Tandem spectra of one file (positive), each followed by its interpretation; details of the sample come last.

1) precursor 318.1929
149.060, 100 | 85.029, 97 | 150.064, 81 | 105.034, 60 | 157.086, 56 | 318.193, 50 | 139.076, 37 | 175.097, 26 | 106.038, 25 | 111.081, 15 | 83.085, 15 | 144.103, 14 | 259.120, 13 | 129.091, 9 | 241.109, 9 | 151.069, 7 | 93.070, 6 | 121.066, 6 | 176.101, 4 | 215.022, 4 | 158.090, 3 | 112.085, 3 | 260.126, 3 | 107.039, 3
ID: CAR 8:1;O2, C15H27NO6, [M+H]+; acylcarnitine by its class-specific fragments. Retention time: 155 s.
Annotated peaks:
- 83.085: C6H11+
- 85.029: C4H5O2+
- 93.070: C7H9+
- 105.034: C7H5O+
- 111.081: C7H11O+
- 121.066: C8H9O+
- 129.091: C7H13O2+
- 139.076: C8H11O2+
- 144.103: C7H14NO2+
- 149.060: C9H9O2+
- 157.086: C8H13O3+
- 175.097: C8H15O4+
- 241.109: C12H17O5+ loss of C3H11NO
- 259.120: C12H19O6+ loss of C3H9N
- 318.193: C15H28NO6+ precursor

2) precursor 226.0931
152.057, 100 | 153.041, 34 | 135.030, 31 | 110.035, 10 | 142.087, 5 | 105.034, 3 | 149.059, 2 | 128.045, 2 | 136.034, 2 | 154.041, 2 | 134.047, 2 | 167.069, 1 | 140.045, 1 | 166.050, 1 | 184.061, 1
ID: [M+H]+ of C8H11N5O3: Acyclovir, Nc1nc(O)c2ncn(COCCO)c2n1. (p = 0.93). Retention time: 24 s.
Possible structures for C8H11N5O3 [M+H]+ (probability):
- Acyclovir, Nc1nc(O)c2ncn(COCCO)c2n1 0.93
- not listed 0.07
Annotated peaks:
- 110.035: C4H4N3O+
- 135.030: C5H3N4O+ loss of C3H9NO2
- 152.057: C5H6N5O+ (*n1cnc2c(O)nc(N)nc21)
- 153.041: C5H5N4O2+ loss of C3H7NO

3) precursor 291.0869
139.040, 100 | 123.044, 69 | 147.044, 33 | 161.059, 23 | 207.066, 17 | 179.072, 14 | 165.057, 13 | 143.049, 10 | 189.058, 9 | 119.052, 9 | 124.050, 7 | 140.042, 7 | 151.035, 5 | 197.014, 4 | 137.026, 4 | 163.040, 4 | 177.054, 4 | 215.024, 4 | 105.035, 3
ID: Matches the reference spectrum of epicatechin. Formula C15H14O6, ion [M+H]+, structure Oc1cc(O)c2c(c1)OC(c1ccc(O)c(O)c1)C(O)C2. The spectrum does not separate it from 3`,4,4`,5,7-Pentahydroxyflavan (Oc1cc(O)c2c(c1)OC(c1ccc(O)c(O)c1)CC2O). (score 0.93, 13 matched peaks). Retention time: 97 s.
Annotated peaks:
- 123.044: C7H7O2+
- 139.040: C7H7O3+
- 143.049: C10H7O+
- 147.044: C9H7O2+
- 161.059: C10H9O2+
- 163.040: C9H7O3+
- 177.054: C10H9O3+
- 179.072: C10H11O3+
- 207.066: C11H11O4+ loss of C4H4O2

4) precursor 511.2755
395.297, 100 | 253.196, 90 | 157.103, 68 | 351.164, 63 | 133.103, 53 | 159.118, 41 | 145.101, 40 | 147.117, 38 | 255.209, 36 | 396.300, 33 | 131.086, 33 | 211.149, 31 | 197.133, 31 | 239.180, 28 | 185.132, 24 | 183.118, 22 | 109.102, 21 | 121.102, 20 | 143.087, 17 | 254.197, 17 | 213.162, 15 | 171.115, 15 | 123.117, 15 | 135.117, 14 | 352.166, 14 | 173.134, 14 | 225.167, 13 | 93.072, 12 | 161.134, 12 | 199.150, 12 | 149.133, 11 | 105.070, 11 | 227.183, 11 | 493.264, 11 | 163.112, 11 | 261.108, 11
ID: Ion C27H43O7S+, likely [M+H]+ of C27H42O7S; structure open. Class: Steroids and steroid derivatives. (p = 0.75). Retention time: 271 s.
Annotated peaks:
- 93.072: C7H9+
- 105.070: C8H9+
- 109.102: C8H13+
- 121.102: C9H13+
- 123.117: C9H15+
- 131.086: C10H11+
- 133.103: C10H13+
- 135.117: C10H15+
- 143.087: C11H11+
- 145.101: C11H13+
- 147.117: C11H15+
- 149.133: C11H17+
- 157.103: C12H13+
- 159.118: C12H15+
- 163.112: C11H15O+
- 173.134: C13H17+
- 185.132: C14H17+
- 197.133: C15H17+
- 211.149: C16H19+
- 213.162: C16H21+
- 227.183: C14H27S+
- 239.180: C18H23+
- 255.209: C19H27+
- 351.164: C19H27O4S+
- 395.297: C24H43O2S+
- 493.264: C27H41O6S+ loss of H2O

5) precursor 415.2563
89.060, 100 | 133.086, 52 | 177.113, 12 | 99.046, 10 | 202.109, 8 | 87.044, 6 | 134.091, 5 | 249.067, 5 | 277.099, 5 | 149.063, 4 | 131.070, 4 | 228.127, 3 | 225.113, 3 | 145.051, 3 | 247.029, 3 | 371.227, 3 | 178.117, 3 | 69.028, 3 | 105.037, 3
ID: Tentative: Nonaethylene glycol (C18H38O10, [M+H]+), OCCOCCOCCOCCOCCOCCOCCOCCOCCO, or a close isomer. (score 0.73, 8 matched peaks). Retention time: 180 s.
Annotated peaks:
- 87.044: C4H7O2+
- 89.060: C4H9O2+
- 131.070: C6H11O3+
- 133.086: C6H13O3+
- 177.113: C8H17O4+
- 371.227: C16H35O9+ loss of C2H4O

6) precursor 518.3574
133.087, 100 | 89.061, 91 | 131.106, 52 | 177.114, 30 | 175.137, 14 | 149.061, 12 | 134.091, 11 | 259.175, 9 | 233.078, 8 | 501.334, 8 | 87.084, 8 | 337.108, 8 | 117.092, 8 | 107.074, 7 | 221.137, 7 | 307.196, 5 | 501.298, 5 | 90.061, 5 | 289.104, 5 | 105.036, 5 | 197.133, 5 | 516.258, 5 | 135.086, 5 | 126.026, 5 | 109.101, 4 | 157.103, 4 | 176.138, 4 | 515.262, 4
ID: Ion C23H52NO11+, likely [M+NH4]+ of C23H48O11; structure open. (p = 0.96). Retention time: 242 s.
Possible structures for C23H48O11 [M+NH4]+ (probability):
- CCCOCCOCCOCCOCCOCCOCCOCCOCCOCCOCCO 0.22
- CC(C)OCCOCCOCCOCCOCCOCCOCCOCCOCCOCCO 0.18
- not listed 0.60
Annotated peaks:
- 89.061: C4H9O2+
- 109.101: C8H13+
- 117.092: C6H13O2+
- 131.106: C7H15O2+
- 133.087: C6H13O3+
- 149.061: C9H9O2+
- 157.103: C12H13+
- 177.114: C8H17O4+
- 197.133: C15H17+
- 221.137: C10H21O5+

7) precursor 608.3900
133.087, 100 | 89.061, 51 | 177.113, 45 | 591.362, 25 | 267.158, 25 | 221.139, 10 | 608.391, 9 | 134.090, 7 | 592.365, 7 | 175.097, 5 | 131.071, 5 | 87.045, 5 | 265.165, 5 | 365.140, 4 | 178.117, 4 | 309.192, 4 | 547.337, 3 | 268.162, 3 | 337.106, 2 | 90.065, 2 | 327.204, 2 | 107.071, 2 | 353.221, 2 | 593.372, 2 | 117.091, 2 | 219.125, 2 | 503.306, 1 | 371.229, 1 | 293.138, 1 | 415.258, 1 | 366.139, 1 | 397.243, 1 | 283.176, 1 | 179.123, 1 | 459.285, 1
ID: C26H54O14, [M+NH4]+: HO-PEG13-OH or an isomer (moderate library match). OCCOCCOCCOCCOCCOCCOCCOCCOCCOCCOCCOCCOCCO. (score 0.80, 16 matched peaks). Retention time: 203 s.
Annotated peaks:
- 87.045: C4H7O2+
- 89.061: C4H9O2+
- 117.091: C6H13O2+
- 133.087: C6H13O3+
- 177.113: C8H17O4+
- 221.139: C10H21O5+
- 265.165: C12H25O6+
- 309.192: C14H29O7+
- 608.391: C26H58NO14+ precursor

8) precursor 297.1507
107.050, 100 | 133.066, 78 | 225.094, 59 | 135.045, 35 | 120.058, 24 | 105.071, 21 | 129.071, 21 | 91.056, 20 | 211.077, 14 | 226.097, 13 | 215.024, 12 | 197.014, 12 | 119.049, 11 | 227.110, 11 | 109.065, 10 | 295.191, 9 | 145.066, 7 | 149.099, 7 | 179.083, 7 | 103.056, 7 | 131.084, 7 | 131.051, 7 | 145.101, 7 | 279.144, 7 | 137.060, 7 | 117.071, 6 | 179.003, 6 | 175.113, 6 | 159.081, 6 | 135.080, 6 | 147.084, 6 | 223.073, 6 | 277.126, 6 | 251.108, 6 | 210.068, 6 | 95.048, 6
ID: The ion is C19H21O3+. (p = 1.00). Retention time: 248 s.
Annotated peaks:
- 95.048: C6H7O+
- 103.056: C8H7+
- 105.071: C8H9+
- 107.050: C7H7O+
- 109.065: C7H9O+
- 117.071: C9H9+
- 119.049: C8H7O+
- 129.071: C10H9+
- 131.051: C9H7O+
- 131.084: C10H11+
- 133.066: C9H9O+
- 135.045: C8H7O2+
- 135.080: C9H11O+
- 137.060: C8H9O2+
- 145.066: C10H9O+
- 145.101: C11H13+
- 159.081: C11H11O+
- 175.113: C12H15O+
- 211.077: C14H11O2+ loss of C5H10O
- 223.073: C15H11O2+ loss of C4H10O
- 225.094: C15H13O2+ loss of C4H8O
- 251.108: C17H15O2+ loss of C2H6O

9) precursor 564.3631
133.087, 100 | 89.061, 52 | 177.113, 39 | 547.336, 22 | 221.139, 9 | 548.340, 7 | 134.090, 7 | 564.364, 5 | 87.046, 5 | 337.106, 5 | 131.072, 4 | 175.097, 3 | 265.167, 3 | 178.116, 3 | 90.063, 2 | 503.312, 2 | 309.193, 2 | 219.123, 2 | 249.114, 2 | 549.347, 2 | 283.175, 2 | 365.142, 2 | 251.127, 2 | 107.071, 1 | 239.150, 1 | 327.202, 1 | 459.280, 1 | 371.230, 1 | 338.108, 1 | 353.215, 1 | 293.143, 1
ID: Neutral formula C24H50O13 ([M+NH4]+); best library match dodecaethylene glycol, SMILES OCCOCCOCCOCCOCCOCCOCCOCCOCCOCCOCCOCCO. Stereochemistry is not determined. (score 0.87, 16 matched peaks). Retention time: 198 s.
Annotated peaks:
- 87.046: C4H7O2+
- 89.061: C4H9O2+ (*CCOCCO)
- 131.072: C6H11O3+
- 133.087: C6H13O3+ (*CCOCCOCCO)
- 175.097: C8H15O4+
- 177.113: C8H17O4+ (*CCOCCOCCOCCO)
- 221.139: C10H21O5+ (*CCOCCOCCOCCOCCO)
- 265.167: C12H25O6+ (*CCOCCOCCOCCOCCOCCO)
- 309.193: C14H29O7+ (*CCOCCOCCOCCOCCOCCOCCO)
- 547.336: C24H51O13+ loss of NH3
- 564.364: C24H54NO13+ precursor

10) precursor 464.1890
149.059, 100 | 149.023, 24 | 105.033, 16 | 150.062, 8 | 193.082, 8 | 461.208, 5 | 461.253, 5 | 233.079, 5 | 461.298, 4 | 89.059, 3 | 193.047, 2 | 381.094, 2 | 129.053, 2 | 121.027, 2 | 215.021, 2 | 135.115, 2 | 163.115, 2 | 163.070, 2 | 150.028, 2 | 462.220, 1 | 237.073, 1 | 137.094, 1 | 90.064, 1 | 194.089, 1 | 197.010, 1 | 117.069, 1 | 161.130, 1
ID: Ion C23H30NO9+, likely [M+NH4]+ of C23H26O9; structure open. (p = 0.97). Retention time: 311 s.
Possible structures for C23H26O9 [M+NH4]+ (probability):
- O=C(OCCOCCOC(=O)c1ccccc1C(=O)OCCOCCO)c1ccccc1 (in silico) 0.23
- not listed 0.77
Annotated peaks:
- 105.033: C7H5O+
- 149.023: C8H5O3+
- 149.059: C9H9O2+
- 233.079: C13H13O4+

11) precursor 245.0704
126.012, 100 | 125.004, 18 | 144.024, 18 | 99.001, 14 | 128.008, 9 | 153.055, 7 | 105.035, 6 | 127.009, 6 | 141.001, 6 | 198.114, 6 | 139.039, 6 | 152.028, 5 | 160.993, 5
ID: Ion C8H13N4O3S+, likely [M+H]+ of C8H12N4O3S; structure open. (p = 0.93). Retention time: 26 s.
Possible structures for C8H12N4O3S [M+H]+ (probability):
- CON=C(C(=O)NCCO)c1csc(N)n1 0.27
- not listed 0.73
Annotated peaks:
- 99.001: C3H3N2S+
- 126.012: C4H4N3S+
- 128.008: C3H2N3O3+
- 141.001: C6H5O2S+
- 144.024: C4H6N3OS+
- 152.028: C6H6N3S+ loss of C2H7NO3

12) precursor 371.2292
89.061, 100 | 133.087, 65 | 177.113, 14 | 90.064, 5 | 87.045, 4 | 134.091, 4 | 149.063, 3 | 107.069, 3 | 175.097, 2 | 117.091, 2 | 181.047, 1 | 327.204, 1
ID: [M+H]+ of C16H34O9: Octaethylene glycol, OCCOCCOCCOCCOCCOCCOCCOCCO. (p = 0.92). Retention time: 169 s.
Possible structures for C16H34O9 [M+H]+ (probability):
- Octaethylene glycol, OCCOCCOCCOCCOCCOCCOCCOCCO 0.92
- not listed 0.08
Annotated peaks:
- 87.045: C4H7O2+
- 89.061: C4H9O2+ (*CCOCCO)
- 133.087: C6H13O3+ (*CCOCCOCCO)
- 177.113: C8H17O4+ (*CCOCCOCCOCCO)

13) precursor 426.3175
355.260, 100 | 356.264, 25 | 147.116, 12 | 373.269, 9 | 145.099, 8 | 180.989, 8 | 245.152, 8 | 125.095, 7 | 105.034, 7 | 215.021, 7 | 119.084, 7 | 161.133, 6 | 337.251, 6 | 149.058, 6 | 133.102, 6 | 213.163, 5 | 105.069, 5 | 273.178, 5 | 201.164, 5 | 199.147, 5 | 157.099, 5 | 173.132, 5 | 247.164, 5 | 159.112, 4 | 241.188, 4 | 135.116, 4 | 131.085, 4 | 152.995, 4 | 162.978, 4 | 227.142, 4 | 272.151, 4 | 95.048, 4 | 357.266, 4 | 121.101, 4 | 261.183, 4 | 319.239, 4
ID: Formula C24H40O5, ion [M+NH4]+. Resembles cholic acid (CC(CCC(=O)O)C1CCC2C3C(O)CC4CC(O)CCC4(C)C3CC(O)C12C) but not peak for peak; possibly an isomer. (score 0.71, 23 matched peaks). Retention time: 315 s.
Annotated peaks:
- 105.069: C8H9+
- 121.101: C9H13+
- 131.085: C10H11+
- 133.102: C10H13+
- 147.116: C11H15+
- 161.133: C12H17+
- 173.132: C13H17+
- 199.147: C15H19+
- 201.164: C15H21+
- 213.163: C16H21+
- 227.142: C16H19O+
- 337.251: C24H33O+ loss of H11NO4
- 355.260: C24H35O2+ loss of H9NO3

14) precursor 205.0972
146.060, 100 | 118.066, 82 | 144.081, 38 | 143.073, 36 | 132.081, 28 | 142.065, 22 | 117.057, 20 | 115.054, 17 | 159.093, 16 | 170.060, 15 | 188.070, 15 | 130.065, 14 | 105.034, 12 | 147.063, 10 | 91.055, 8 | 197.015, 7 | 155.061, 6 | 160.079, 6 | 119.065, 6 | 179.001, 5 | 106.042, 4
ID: Level 2: Tryptophan | C11H12N2O2 | [M+H]+ | NC(Cc1c[nH]c2ccccc12)C(=O)O. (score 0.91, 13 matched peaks). Retention time: 55 s.
Annotated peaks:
- 91.055: C7H7+
- 115.054: C9H7+ loss of C2H6N2O2
- 118.066: C8H8N+ (*c1c[nH]c2ccccc12)
- 130.065: C9H8N+ indolylmethyl (quinolinium)
- 132.081: C9H10N+ (*Cc1c[nH]c2ccccc12)
- 142.065: C10H8N+ loss of CH5NO2
- 144.081: C10H10N+ loss of CH3NO2
- 146.060: C9H8NO+ loss of C2H5NO
- 159.093: C10H11N2+ tryptophan immonium
- 170.060: C11H8NO+ loss of H2O + NH3
- 188.070: C11H10NO2+ loss of NH3

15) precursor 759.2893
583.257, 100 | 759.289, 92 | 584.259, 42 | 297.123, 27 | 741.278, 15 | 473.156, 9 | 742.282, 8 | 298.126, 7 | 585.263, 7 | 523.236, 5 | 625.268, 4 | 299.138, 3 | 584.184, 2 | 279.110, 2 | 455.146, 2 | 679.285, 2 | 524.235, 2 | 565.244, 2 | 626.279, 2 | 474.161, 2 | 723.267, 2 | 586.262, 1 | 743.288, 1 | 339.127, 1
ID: Ion C39H43N4O12+, likely [M+H]+ of C39H42N4O12; structure open. (p = 0.94). Retention time: 289 s.
Annotated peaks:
- 583.257: C33H35N4O6+
- 741.278: C39H41N4O11+ loss of H2O
- 759.289: C39H43N4O12+ precursor

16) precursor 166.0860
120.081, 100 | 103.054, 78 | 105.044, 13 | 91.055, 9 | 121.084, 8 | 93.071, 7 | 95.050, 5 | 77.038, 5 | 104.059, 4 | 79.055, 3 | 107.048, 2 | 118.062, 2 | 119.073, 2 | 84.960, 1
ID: Phenylalanine, C9H11NO2, [M+H]+, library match (level 2). SMILES NC(Cc1ccccc1)C(=O)O. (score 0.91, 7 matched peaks). Retention time: 30 s.
Annotated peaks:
- 79.055: C6H7+ (*c1ccccc1)
- 91.055: C7H7+ benzyl/tropylium
- 93.071: C7H9+ (*Cc1ccccc1)
- 95.050: C6H7O+ loss of C3H5NO
- 103.054: C8H7+ loss of CH5NO2
- 120.081: C8H10N+ phenylalanine immonium

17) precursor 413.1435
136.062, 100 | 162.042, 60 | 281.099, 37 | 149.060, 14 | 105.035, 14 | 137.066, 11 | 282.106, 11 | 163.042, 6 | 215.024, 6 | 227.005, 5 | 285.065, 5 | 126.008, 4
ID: C15H20N6O8, [M+H]+: N6-Threonylcarbamoyladenosine or an isomer (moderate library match). CC(O)C(NC(=O)Nc1ncnc2c1ncn2C1OC(CO)C(O)C1O)C(=O)O. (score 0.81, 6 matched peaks). Retention time: 134 s.
Annotated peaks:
- 162.042: C6H4N5O+

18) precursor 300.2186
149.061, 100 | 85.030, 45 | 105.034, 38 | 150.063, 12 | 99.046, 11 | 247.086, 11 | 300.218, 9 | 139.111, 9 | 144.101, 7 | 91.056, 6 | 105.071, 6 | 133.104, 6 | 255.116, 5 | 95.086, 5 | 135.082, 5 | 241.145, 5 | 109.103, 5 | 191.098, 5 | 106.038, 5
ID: Lipid: CAR 9:1 (C16H29NO4, [M+H]+). Retention time: 244 s.
Annotated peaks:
- 85.030: C4H5O2+
- 91.056: C7H7+
- 95.086: C7H11+
- 99.046: C5H7O2+
- 105.034: C7H5O+
- 105.071: C8H9+
- 109.103: C8H13+
- 135.082: C9H11O+
- 139.111: C9H15O+
- 144.101: C7H14NO2+
- 149.061: C9H9O2+
- 241.145: C13H21O4+ loss of C3H9N
- 300.218: C16H30NO4+ precursor

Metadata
Species: Homo sapiens
MS platform: maXis
Preparation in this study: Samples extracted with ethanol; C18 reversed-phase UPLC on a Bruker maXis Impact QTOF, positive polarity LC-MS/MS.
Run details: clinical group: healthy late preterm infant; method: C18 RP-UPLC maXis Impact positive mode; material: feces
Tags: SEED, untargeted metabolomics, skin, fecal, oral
